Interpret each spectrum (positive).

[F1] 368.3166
# +++ [over 33%]
86.096 [C5H12N+], 132.102 [C6H14NO2+]
# ++ [8 to 33%]
121.101 [C9H13+], 135.116 [C10H15+]
# + [up to 8%]
81.070 [C6H9+], 83.085, 87.099, 93.069 [C7H9+], 95.085 [C7H11+], 107.085, 109.101, 133.105, 149.132, 219.211
Assignment: Composition C22H42NO3+; not identified further. tR 8.4 min.

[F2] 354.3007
# +++ [over 33%]
118.086 [C5H12NO2+]
# ++ [8 to 33%]
81.070 [C6H9+], 83.085 [C6H11+], 93.070 [C7H9+], 95.085 [C7H11+], 121.101 [C9H13+], 135.116 [C10H15+]
# + [up to 8%]
79.054 [C6H7+], 97.101 [C7H13+], 107.085 [C8H11+], 109.101 [C8H13+], 119.089, 149.132 [C11H17+], 219.212
Assignment: Composition C21H40NO3+; not identified further. tR 8.2 min.

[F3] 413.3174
# +++ [over 33%]
159.091 [C10H11N2+], 160.076 [C10H10NO+]
# ++ [8 to 33%]
130.064 [C9H8N+], 132.080 [C9H10N+], 161.079, 177.102 [C10H13N2O+], 413.323
# + [up to 8%]
132.044 [C8H6NO+], 142.064, 148.075, 178.106, 395.307, 396.308
Assignment: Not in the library, but it fragments like FA 20:1 amide of serotonin offset by -56.0626 = -C4H8. So [M+H]+ of C26H40N2O2. Probably C4H8 fewer (shorter chain); the site is not known. The scaffold is a hypothesis. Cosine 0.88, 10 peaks. tR 8.5 min.

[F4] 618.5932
# +++ [over 33%]
294.279 [C19H36NO+], 618.593 [C39H76N3O2+ precursor]
# ++ [8 to 33%]
295.283
# + [up to 8%]
296.285, 308.295 [C20H38NO+], 309.299, 365.353 [C23H45N2O+], 382.380, 600.582, 601.570
Assignment: Likely formula C39H75N3O2 ([M+H]+, ion C39H76N3O2+). tR 8.6 min.
Ranked candidates for C39H75N3O2 [M+H]+: CCCCCCC=CCCCCCCCC(=O)NCCCCNCCCNC(=O)CCCCCCCC=CCCCCCC (in silico) 18%; something else 82%

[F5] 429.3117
# +++ [over 33%]
130.065 [C9H8N+], 136.075 [C8H10NO+], 148.076 [C9H10NO+]
# ++ [8 to 33%]
149.078, 158.060 [C10H8NO+], 266.248 [C17H32NO+], 308.258 [C19H34NO2+]
# + [up to 8%]
106.065 [C7H8N+], 118.064 [C8H8N+], 121.101 [C9H13+], 135.117 [C10H15+], 164.070 [C9H10NO2+], 176.070 [C10H10NO2+], 237.222
Assignment: Ion formula probably C26H41N2O3+. tR 8.5 min.

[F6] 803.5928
# +++ [over 33%]
120.080 [C8H10N+], 166.086 [C9H12NO2+]
# ++ [8 to 33%]
167.089, 402.301 [C28H38N2+•]
# + [up to 8%]
121.083, 356.296, 403.303
Assignment: Composition C50H79N2O6+; not identified further. Likely class: Carboxylic acids and derivatives. tR 8.4 min.

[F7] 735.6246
# +++ [over 33%]
132.102 [C6H14NO2+], 368.316 [C22H42NO3+]
# ++ [8 to 33%]
86.096 [C5H12N+], 369.320
# + [up to 8%]
133.105, 219.211, 237.222, 322.311 [C21H40NO+], 350.306
Assignment: Composition C44H83N2O6+; not identified further. Likely class: Carboxylic acids and derivatives. tR 8.4 min.

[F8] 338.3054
# +++ [over 33%]
84.080 [C5H10N+], 85.065 [C5H9O+], 102.091 [C5H12NO+], 104.071 [C4H10NO2+], 121.101 [C9H13+], 135.117 [C10H15+]
# ++ [8 to 33%]
83.085 [C6H11+], 95.086 [C7H11+], 107.087, 149.131, 219.209, 237.222 [C16H29O+], 266.245, 338.305 [C21H40NO2+ precursor]
Assignment: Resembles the [M+H]+ spectrum of FA 16:1 amide of gamma-aminobutyric acid (m/z 340.2846); the precursor differs by +CH2 -O. So [M+H]+ of C21H39NO2. The link is tentative. tR 8.3 min.

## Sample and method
MS platform: maXis
Sample: run type: standard; material: synthetic N-acyl amide mixture from C16:1 fatty acid; method: LC-MS/MS positive mode, maXis Q-ToF
Data set: Synthetic mixtures of acyl amides
Accession: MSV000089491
